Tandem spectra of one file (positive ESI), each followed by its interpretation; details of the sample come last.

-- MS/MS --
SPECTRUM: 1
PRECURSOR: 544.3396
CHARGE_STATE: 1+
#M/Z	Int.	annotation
60.0807	10
86.0963	57	C5H12N+
104.1068	466	C5H14NO+
124.9996	19
184.0733	999	C5H15NO4P+
258.1097	17
361.2725	10
526.3290	59	C28H49NO6P+ loss of H2O
544.3394	132	C28H51NO7P+ (precursor)
Interpretation: Level 3: LPC 20:4 | C28H50NO7P | [M+H]+. tR 130 s. Energy setting: 30.

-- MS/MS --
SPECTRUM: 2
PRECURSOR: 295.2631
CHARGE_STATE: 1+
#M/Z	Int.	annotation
95.0853	222	C7H11+
109.1012	496	C8H13+
123.1164	999	C9H15+
135.1165	292	C10H15+
137.1328	283	C10H17+
149.1334	249
151.1481	409	C11H19+
163.1485	255	C12H19+
277.2149	256
287.8259	193
Interpretation: Composition C19H35O2+; not identified further. Estimated probability 0.98. tR 138 s. Energy setting: 30.

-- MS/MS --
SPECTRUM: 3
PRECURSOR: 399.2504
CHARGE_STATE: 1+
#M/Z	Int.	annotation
57.0698	606	C4H9+ from *CCCC
59.0606	174
83.0855	367	C6H11+
88.1122	197
101.0961	817	C6H13O+ from *CCOCCCC
199.0732	999	C6H16O5P+
299.1615	268	C12H28O6P+ from *OP(=O)(OCCOCCCC)OCCOCCCC
Interpretation: Tri(butoxyethyl)phosphate, CCCCOCCOP(=O)(OCCOCCCC)OCCOCCCC; C18H39O7P, [M+H]+. No standard was run. Class: Organic phosphoric acids and derivatives. Estimated probability 0.93. tR 131 s. Energy setting: 30.
Chance of each structure for C18H39O7P [M+H]+: Tri(butoxyethyl)phosphate, CCCCOCCOP(=O)(OCCOCCCC)OCCOCCCC: 0.93; other: 0.07

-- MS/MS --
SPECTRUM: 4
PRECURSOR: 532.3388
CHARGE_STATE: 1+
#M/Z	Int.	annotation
68.9549	65
88.1122	141	C5H14N+
104.1068	769	C5H14NO+
184.0732	999	C5H15NO4P+
322.9371	87
369.6843	72
532.3394	214	C27H51NO7P+ (precursor)
Interpretation: [M+H]+ of LPC 19:3, C27H50NO7P (rule-based lipid annotation). tR 142 s. Energy setting: 30.

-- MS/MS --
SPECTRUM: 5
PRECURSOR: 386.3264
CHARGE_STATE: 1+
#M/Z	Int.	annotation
54.0356	51
60.0808	136	C3H10N+
85.0284	875	C4H5O2+
88.1121	147	C5H14N+
91.0230	50
109.1015	56	C8H13+
267.3046	50	C19H39+
306.2457	48
327.2541	191
348.8369	55
386.3260	999	C22H44NO4+ (precursor)
Interpretation: Lipid: CAR 15:0 (C22H43NO4, [M+H]+). tR 135 s. Energy setting: 30.

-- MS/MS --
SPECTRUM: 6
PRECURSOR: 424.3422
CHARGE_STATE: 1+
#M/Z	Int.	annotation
60.0808	118	C3H10N+
69.0696	44	C5H9+
81.0697	42	C6H9+
83.0852	77	C6H11+
85.0282	731	C4H5O2+
97.1013	23
144.1019	35	C7H14NO2+
352.2812	23
421.9814	25
424.3419	999	C25H46NO4+ (precursor)
Interpretation: Composition C25H46NO4+; not identified further. Class: Fatty Acyls. Estimated probability 1.00. tR 143 s. Energy setting: 30.

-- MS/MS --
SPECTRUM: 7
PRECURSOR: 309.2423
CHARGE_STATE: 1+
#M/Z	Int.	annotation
107.0857	732	C8H11+
123.0808	999	C8H11O+
251.1235	604
Interpretation: Composition C19H33O3+; not identified further. Estimated probability 0.95. tR 131 s. Energy setting: 30.
Chance of each structure for C19H32O3 [M+H]+: CCCCC(CC)CC1(CC)C=C(CC)C(=CC(=O)OC)O1: 0.18; 3-Methyl-5-propyl-2-furanundecanoic acid, CCCc1cc(C)c(CCCCCCCCCCC(=O)O)o1: 0.03; other: 0.79

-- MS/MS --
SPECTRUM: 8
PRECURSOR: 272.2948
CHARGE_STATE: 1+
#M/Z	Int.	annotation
57.0699	21
58.0650	21
69.0698	31
83.0855	31
97.1009	39
109.0646	24
111.0438	102
111.1165	28
123.1166	16
139.1115	18
167.1065	124
191.1060	17
195.1378	23
209.1172	49
219.1017	27
237.1119	31
254.2840	999	C17H36N+ loss of H2O
254.3098	18
255.1221	64
255.1588	17
255.2920	22
272.2943	186	C17H38NO+ (precursor)
Interpretation: C17H38NO+; most likely C17H37NO as [M+H]+. No structure assigned. Estimated probability 0.94. tR 150 s. Energy setting: 30.

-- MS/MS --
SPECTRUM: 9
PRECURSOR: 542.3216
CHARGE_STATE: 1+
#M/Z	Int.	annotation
86.0963	109	C5H12N+
88.1120	28
104.1068	822	C5H14NO+
133.0860	27
146.9814	154	C2H5NaO4P+
184.0729	37
337.2728	49	C21H37O3+
337.8354	22
483.2480	999	C23H41NaO7P+ loss of C3H9N
484.2516	63
542.3225	128	C26H50NNaO7P+ (precursor)
Interpretation: C26H50NNaO7P+; most likely C26H50NO7P as [M+Na]+. No structure assigned. Estimated probability 0.97. tR 149 s. Energy setting: 30.

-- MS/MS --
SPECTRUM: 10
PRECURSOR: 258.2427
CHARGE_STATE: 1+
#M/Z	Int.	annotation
57.0700	76	C4H9+
58.0021	41
62.0600	999	C2H8NO+
71.0858	66	C5H11+
101.0599	46	C5H9O2+
111.0440	62
111.0803	58	C7H11O+
113.0600	70	C6H9O2+
240.2317	49	C15H30NO+ loss of H2O
241.2177	131
258.2430	162	C15H32NO2+ (precursor)
Interpretation: [M+H]+ of NAE 13:0, C15H31NO2 (rule-based lipid annotation). Branching and the place of the chain on the backbone are not determined. tR 134 s. Energy setting: 30.

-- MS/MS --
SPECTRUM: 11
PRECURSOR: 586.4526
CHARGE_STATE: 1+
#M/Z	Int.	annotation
71.0850	515	C5H11+
85.1012	758	C6H13+
89.0596	999	C4H9O2+
119.0859	480	C9H11+
133.0857	599	C6H13O3+
358.1187	427
484.1467	357
Interpretation: C29H64NO10+; most likely C29H60O10 as [M+NH4]+. No structure assigned. Class: Organooxygen compounds. Estimated probability 0.93. tR 136 s. Energy setting: 30.
Chance of each structure for C29H60O10 [M+NH4]+: CCCCCCCCCCCOCCOCCOCCOCCOCCOCCOCCOCCOCCO: 0.50; other: 0.50

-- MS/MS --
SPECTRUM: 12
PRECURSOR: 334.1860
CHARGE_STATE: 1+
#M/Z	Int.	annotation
55.0541	122	C4H7+
57.0333	140	C3H5O+
59.0490	168	C3H7O+
69.0698	241	C5H9+
73.0647	114	C4H9O+
81.0698	98	C6H9+
95.0853	245	C7H11+
97.0646	999	C6H9O+
99.0439	311	C5H7O2+
101.0595	553	C5H9O2+
109.0647	265	C7H9O+
109.1009	130	C8H13+
111.0438	166	C6H7O2+
111.0802	293	C7H11O+
113.0594	752	C6H9O2+
115.0751	391	C6H11O2+
123.0803	223	C8H11O+
125.0592	96	C7H9O2+
131.0701	381	C6H11O3+
137.0960	143	C9H13O+
149.0596	172	C9H9O2+
169.0854	299	C9H13O3+
Interpretation: Composition C15H28NO7+; not identified further. Estimated probability 0.98. tR 147 s. Energy setting: 30.

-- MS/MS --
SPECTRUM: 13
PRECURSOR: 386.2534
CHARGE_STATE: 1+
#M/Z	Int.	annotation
60.0807	78	C3H10N+
71.8810	43
74.9326	36
85.0282	999	C4H5O2+
88.1121	100	C5H14N+
97.0648	46	C6H9O+
109.0640	39
109.1012	43	C8H13+
144.1016	42	C7H14NO2+
148.9740	33
183.8360	34
320.8312	50
327.2540	178
Interpretation: Composition C20H36NO6+; not identified further. Estimated probability 0.93. tR 133 s. Energy setting: 30.

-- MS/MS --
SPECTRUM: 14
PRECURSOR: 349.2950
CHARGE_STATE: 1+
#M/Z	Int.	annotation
57.0699	926	C4H9+
71.0856	999	C5H11+
85.1015	840	C6H13+
89.0596	405
95.0851	364	C7H11+
121.1012	325	C9H13+
320.7708	347
Interpretation: C19H41O5+; most likely C19H40O5 as [M+H]+. No structure assigned. Class: Organooxygen compounds. Estimated probability 0.95. tR 150 s. Energy setting: 30.
Chance of each structure for C19H40O5 [M+H]+: 2-[2-[2-(2-undecoxyethoxy)ethoxy]ethoxy]ethanol, CCCCCCCCCCCOCCOCCOCCOCCO: 0.31; 2-[2-[2-[2-(8-methyldecoxy)ethoxy]ethoxy]ethoxy]ethanol, CCC(C)CCCCCCCOCCOCCOCCOCCO: 0.04; other: 0.65

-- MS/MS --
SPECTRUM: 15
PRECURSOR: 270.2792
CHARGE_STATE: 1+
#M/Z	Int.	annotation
57.0698	23
60.0443	48	C2H6NO+
62.0600	999	C2H8NO+
69.0699	37
81.0696	22
83.0855	35
95.0855	39
97.1010	40
109.1011	48	C8H13+
121.1012	42	C9H13+
123.1171	26
135.1164	29
191.1800	45
240.2690	27
252.2325	53
253.2156	123
270.2795	179	C17H36NO+ (precursor)
Interpretation: Composition C17H36NO+; not identified further. Estimated probability 0.98. tR 130 s. Energy setting: 30.
Chance of each structure for C17H35NO [M+H]+: 2-(pentadec-1-enylamino)ethanol, CCCCCCCCCCCCCC=CNCCO: 0.18; other: 0.82

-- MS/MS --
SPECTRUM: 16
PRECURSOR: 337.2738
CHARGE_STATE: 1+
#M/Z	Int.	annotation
55.0541	171	C4H7+
57.0334	280	C3H5O+
69.0697	303	C5H9+
71.0862	169	C5H11+
81.0693	366	C6H9+
83.0858	263	C6H11+
95.0532	150
95.0854	490	C7H11+
109.1015	394	C8H13+
123.1169	242	C9H15+
233.8335	163
337.2747	999	C21H37O3+ (precursor)
Interpretation: Composition C21H37O3+; not identified further. Estimated probability 0.99. tR 145 s. Energy setting: 30.

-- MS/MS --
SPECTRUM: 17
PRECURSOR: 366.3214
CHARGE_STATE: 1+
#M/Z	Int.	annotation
57.0699	433	C4H9+
62.0265	381
71.0855	843	C5H11+
85.1014	999	C6H13+
95.0856	402	C7H11+
99.1175	434	C7H15+
133.0871	458
Interpretation: C19H44NO5+; most likely C19H40O5 as [M+NH4]+. No structure assigned. Class: Organooxygen compounds. Estimated probability 0.96. tR 145 s. Energy setting: 30.

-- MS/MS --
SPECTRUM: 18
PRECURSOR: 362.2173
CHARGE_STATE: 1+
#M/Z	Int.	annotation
57.0336	379	C3H5O+
97.0649	999	C6H9O+
98.9558	275
99.0440	757	C5H7O2+
101.0592	297	C5H9O2+
113.0596	517	C6H9O2+
115.0758	375	C6H11O2+
121.1023	291
123.0804	272	C8H11O+
128.8461	254
181.1575	248	C12H21O+
Interpretation: Composition C17H32NO7+; not identified further. Estimated probability 0.97. tR 140 s. Energy setting: 30.
Chance of each structure for C17H28O7 [M+NH4]+: [6-oxo-6-(2-prop-2-enoyloxyethoxy)hexyl] 6-hydroxyhexanoate, C=CC(=O)OCCOC(=O)CCCCCOC(=O)CCCCCO: 0.11; C=CC(=O)OCCCOC(C1COC(C)(C)O1)C1COC(C)(C)O1: 0.04; other: 0.85

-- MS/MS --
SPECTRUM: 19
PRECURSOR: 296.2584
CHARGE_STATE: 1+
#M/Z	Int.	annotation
62.0599	999	C2H8NO+
95.0853	86	C7H11+
123.1167	65	C9H15+
133.1012	51	C10H13+
135.1162	55	C10H15+
199.0503	54
217.1954	102	C16H25+ loss of C2H9NO2
279.2307	92	C18H31O2+ loss of NH3
296.2586	189	C18H34NO2+ (precursor)
Interpretation: Lipid: NAE 16:2 (C18H33NO2, [M+H]+). tR 150 s. Energy setting: 30.

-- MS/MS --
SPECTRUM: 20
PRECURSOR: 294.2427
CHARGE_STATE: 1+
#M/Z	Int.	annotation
62.0600	999	C2H8NO+
66.0803	666
109.1009	705	C8H13+
122.1180	696
215.1811	571
233.1895	875	C16H25O+ loss of C2H7NO
277.2500	632
Interpretation: NAE 16:3, C18H31NO2, [M+H]+; N-acylethanolamine by its class-specific fragments. tR 133 s. Energy setting: 30.

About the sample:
Source: Caenorhabditis elegans
Mass spectrometer: Thermo Orbitrap ID-X Tribrid
Sample: genotype: wild type; medium: NGM plates with OP50, 51 mM NaCl; material: whole worms (day 1 adults); method: positive mode lipidomics, C18; time: day 1 adult; sample source: C.Elegans tissue
Data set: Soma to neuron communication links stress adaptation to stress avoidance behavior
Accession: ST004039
